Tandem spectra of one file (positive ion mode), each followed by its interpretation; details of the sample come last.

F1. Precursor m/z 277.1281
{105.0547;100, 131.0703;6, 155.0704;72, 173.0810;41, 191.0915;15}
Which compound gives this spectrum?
The ion is C12H21O7+. Retention 3.1 min.
Peaks: 191.0915 = C8H15O5+ loss of C4H6O2; 173.0810 = C8H13O4+; 155.0704 = C8H11O3+; 131.0703 = C6H11O3+; 105.0547 = C4H9O3+

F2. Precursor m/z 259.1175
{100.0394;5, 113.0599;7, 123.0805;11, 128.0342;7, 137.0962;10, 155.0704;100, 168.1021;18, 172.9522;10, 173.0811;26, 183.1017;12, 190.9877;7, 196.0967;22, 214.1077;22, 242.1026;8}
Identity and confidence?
The ion is C12H19O6+. This ion alone may not settle the call. Retention 3.1 min.
Peaks: 183.1017 = C10H15O3+ loss of C2H4O3; 173.0811 = C8H13O4+ loss of C4H6O2; 155.0704 = C8H11O3+; 137.0962 = C9H13O+; 123.0805 = C8H11O+; 113.0599 = C6H9O2+

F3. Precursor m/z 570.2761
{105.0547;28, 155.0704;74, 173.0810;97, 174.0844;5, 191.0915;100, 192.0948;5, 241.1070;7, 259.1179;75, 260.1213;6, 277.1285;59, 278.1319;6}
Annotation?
C24H44NO14+; most likely C12H20O7 as [2M+NH4]+. No structure assigned. This ion alone may not settle the call. Retention 3.1 min.
Peaks: 277.1285 = C12H21O7+; 259.1179 = C12H19O6+; 241.1070 = C12H17O5+; 191.0915 = C8H15O5+; 173.0810 = C8H13O4+; 155.0704 = C8H11O3+; 105.0547 = C4H9O3+

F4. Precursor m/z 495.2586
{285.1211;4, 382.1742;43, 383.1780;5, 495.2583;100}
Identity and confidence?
C25H36N4NaO5+; most likely C25H36N4O5 as [M+Na]+. No structure assigned. Likely class: Polypeptides. Retention 3.3 min.
Possible structures for C25H36N4O5 [M+Na]+ (probability): CCC(C)C(NC(=O)C1CCCN1C(=O)C(Cc1ccccc1)NC(=O)C1CCCN1)C(=O)O (in silico) 17%; CC(C)CC(NC(=O)C1CCCN1C(=O)C(Cc1ccccc1)NC(=O)C1CCCN1)C(=O)O (in silico) 5%; not listed 78%
Peaks: 495.2583 = C25H36N4NaO5+ precursor; 382.1742 = C19H25N3NaO4+; 285.1211 = C14H18N2NaO3+

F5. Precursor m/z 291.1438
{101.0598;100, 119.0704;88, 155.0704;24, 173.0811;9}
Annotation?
C13H23O7+; most likely C13H22O7 as [M+H]+. No structure assigned. Retention 3.9 min.
Possible structures for C13H22O7 [M+H]+ (probability): COC(=O)CC(C)OC(=O)CC(C)OC(=O)CC(C)O 31%; not listed 69%
Peaks: 173.0811 = C8H13O4+; 155.0704 = C8H11O3+; 119.0704 = C5H11O3+; 101.0598 = C5H9O2+

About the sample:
Organism or sample type: Pseudomonas sp. GM78
Mass spectrometer: Q Exactive
Material: culture supernatant
Medium: R2A
Method: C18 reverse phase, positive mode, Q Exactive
Strain: Pseudomonas sp. GM78
Extract: methanol-water (1:1)
Title: Populus trees 153 microbial isolates
